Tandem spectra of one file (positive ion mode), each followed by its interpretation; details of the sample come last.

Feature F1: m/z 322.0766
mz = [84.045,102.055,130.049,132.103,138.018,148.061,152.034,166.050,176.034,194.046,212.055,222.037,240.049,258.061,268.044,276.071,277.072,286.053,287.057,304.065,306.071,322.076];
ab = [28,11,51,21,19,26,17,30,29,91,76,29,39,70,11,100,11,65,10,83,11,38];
label = ["C4H6NO+","C4H8NO2+","C5H8NO3+","","C6H4NO3+","","C7H6NO3+","C8H8NO3+","C9H6NO3+","","C9H10NO5+","","C10H10NO6+","C10H12NO7+","C11H10NO7+","C10H14NO8+","","C11H12NO8+","","C11H14NO9+","","precursor"]
-> Likely formula C11H15NO10 ([M+H]+, ion C11H16NO10+). Class: Carboxylic acids and derivatives. Eluted at 0.4 min.
Structure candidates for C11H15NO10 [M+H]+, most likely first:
  O=C(O)CCC(NC(=O)CC(O)(CC(=O)O)C(=O)O)C(=O)O: 0.37
  O=C(O)CCC(NC(=O)C(O)(CC(=O)O)CC(=O)O)C(=O)O: 0.11
  NC(CCC(=O)O)C(=O)OC(CC(=O)O)(CC(=O)O)C(=O)O: 0.06
  not listed: 0.46

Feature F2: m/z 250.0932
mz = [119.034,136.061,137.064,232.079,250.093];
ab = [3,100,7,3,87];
label = ["","C5H6N5+","","","precursor"]
-> The ion is C10H12N5O3+. Eluted at 1.6 min.
Structure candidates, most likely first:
  Adenosine, Nc1ncnc2c1ncn2C1OC(CO)C(O)C1O as [M+H-H2O]+: 0.30
  Nc1ncnc2c1ncn2C1OC(CO)=CC1O as [M+H]+: 0.07
  5-(6-aminopurin-9-yl)-3-hydroxyoxolane-2-carbaldehyde, Nc1ncnc2c1ncn2C1CC(O)C(C=O)O1 as [M+H]+: 0.05
  not listed: 0.58

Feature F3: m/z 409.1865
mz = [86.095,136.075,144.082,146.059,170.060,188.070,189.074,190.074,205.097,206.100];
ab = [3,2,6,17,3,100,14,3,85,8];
label = ["","","","C9H8NO+","","C11H10NO2+","","","C11H13N2O2+",""]
-> The ion is C22H25N4O4+. Class: Indoles and derivatives. Eluted at 1.7 min.

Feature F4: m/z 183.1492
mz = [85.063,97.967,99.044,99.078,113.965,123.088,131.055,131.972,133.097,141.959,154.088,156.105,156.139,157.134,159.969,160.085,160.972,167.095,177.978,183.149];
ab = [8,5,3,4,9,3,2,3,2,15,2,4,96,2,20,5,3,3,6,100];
label = ["","","","","","","","","","","","","C9H18NO+","","","","","","","precursor"]
-> Likely formula C10H18N2O ([M+H]+, ion C10H19N2O+). Eluted at 2.5 min.

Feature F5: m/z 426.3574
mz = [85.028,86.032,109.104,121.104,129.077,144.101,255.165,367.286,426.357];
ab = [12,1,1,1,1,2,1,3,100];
label = ["C4H5O2+","","","","","C7H14NO2+","","","precursor"]
-> [M+H]+ of CAR 18:1, C25H47NO4; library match, given at the level the spectrum supports. Eluted at 5.1 min.

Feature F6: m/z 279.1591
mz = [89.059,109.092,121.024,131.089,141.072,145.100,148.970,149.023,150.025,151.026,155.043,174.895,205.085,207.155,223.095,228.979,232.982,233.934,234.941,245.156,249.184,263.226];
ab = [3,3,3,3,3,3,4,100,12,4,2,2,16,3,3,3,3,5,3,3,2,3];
label = ["","","","","","","","C8H5O3+","","","","","C12H13O3+","","","","","","","","",""]
-> Likely formula C16H22O4 ([M+H]+, ion C16H23O4+). Class: Benzene and substituted derivatives. Eluted at 5.1 min.

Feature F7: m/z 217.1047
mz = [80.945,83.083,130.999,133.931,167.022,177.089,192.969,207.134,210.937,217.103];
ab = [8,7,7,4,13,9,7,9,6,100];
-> No confident match or formula. Eluted at 7.1 min.

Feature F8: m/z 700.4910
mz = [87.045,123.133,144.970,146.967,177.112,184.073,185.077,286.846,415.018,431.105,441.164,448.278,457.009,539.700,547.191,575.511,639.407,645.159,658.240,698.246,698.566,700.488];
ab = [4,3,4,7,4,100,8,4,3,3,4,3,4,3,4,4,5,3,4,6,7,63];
label = ["","","","","","C5H15NO4P+","","","","","","","","","","","","","","","","precursor"]
-> Level 3: PC 30:3 | C38H70NO8P | [M+H]+. Eluted at 9.1 min.

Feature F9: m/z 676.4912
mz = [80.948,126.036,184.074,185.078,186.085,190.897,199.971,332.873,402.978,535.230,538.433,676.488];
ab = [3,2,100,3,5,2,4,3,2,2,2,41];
label = ["","","C5H15NO4P+","","","","","","","","","precursor"]
-> Level 3: PC 28:1 | C36H70NO8P | [M+H]+. Eluted at 9.3 min.

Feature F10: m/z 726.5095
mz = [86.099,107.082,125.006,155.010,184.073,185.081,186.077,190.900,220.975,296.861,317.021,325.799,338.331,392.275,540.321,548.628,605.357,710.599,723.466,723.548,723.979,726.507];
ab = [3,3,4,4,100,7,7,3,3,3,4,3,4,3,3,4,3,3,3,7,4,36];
label = ["","","","","C5H15NO4P+","C9H13O4+","","","","","","","","","","","","","","","","precursor"]
-> [M+H]+ of PC 32:4, C40H72NO8P (rule-based lipid annotation). Eluted at 9.4 min.

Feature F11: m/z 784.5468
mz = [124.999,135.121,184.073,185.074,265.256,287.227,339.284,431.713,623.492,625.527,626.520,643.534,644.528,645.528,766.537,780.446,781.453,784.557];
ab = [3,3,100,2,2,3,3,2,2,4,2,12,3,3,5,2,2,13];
label = ["","","C5H15NO4P+","","","","","","","","","","","","C43H77NO8P+","","",""]
-> The ion is C43H79NO9P+. Eluted at 9.4 min.

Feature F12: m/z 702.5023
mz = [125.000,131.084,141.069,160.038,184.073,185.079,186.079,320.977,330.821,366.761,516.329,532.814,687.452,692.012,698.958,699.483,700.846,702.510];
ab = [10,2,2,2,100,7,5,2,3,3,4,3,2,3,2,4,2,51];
label = ["C2H6O4P+","","","","C5H15NO4P+","","","","","","","","","","","","","precursor"]
-> [M+H]+ of PC 30:2, C38H72NO8P (rule-based lipid annotation). Only the total of carbons and double bonds is known. Eluted at 9.5 min.

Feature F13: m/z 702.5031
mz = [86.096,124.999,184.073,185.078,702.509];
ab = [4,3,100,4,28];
label = ["C5H12N+","","C5H15NO4P+","","precursor"]
-> Level 3: PC 30:2 | C38H72NO8P | [M+H]+. Eluted at 9.9 min.

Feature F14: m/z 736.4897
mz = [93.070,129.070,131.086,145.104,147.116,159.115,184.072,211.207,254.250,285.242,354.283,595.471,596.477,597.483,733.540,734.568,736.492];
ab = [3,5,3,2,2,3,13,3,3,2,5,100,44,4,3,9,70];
label = ["","C10H9+","","","","","C5H15NO4P+","","","","","C39H63O4+","","","","","precursor"]
-> The ion is C41H71NO8P+. Class: Glycerophospholipids. Eluted at 10.0 min.

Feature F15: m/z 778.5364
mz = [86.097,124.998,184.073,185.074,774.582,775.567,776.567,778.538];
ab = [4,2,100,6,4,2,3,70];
label = ["","","C5H15NO4P+","","","","","precursor"]
-> phosphatidylcholine; PC 36:6; C44H76NO8P; [M+H]+. Eluted at 10.0 min.

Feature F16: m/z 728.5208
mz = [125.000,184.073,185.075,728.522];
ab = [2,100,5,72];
label = ["","C5H15NO4P+","","precursor"]
-> phosphatidylcholine; PC 32:3; C40H74NO8P; [M+H]+. Sum composition; the individual chains are not resolved. Eluted at 10.1 min.

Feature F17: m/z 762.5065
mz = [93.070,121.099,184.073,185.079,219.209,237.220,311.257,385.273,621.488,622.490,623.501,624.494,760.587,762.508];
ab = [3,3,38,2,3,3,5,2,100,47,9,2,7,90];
label = ["","","C5H15NO4P+","","","","C19H35O3+","","C41H65O4+","","C41H67O4+","","","precursor"]
-> The ion is C43H73NO8P+. Class: Glycerophospholipids. Eluted at 10.2 min.

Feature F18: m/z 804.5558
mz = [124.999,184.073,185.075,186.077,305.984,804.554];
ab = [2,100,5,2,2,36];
label = ["","C5H15NO4P+","","","","precursor"]
-> phosphatidylcholine; PC 38:7; C46H78NO8P; [M+H]+. Eluted at 10.3 min.

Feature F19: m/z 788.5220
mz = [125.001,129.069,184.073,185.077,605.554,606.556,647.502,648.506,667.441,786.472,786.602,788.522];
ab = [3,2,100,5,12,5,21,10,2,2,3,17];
label = ["","","C5H15NO4P+","","C42H71NO+•","","C43H67O4+","","","","","precursor"]
-> The ion is C45H75NO8P+. Eluted at 10.4 min.

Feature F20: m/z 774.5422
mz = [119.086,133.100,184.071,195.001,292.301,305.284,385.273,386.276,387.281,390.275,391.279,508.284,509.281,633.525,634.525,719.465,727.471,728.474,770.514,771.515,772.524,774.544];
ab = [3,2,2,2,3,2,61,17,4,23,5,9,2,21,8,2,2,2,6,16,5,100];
label = ["C9H11+","","","","","C21H37O+","C25H37O3+","","","C20H41NO4P+","","","","C43H69O3+","","","","","","","","precursor"]
-> Level 3: C45H76NO7P | [M+H]+ | PE O-40:8 or isomer. Eluted at 11.4 min.

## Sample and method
Mass spectrometer: maXis
Run type: pooled QC
Dataset: CalTech murine model autism study
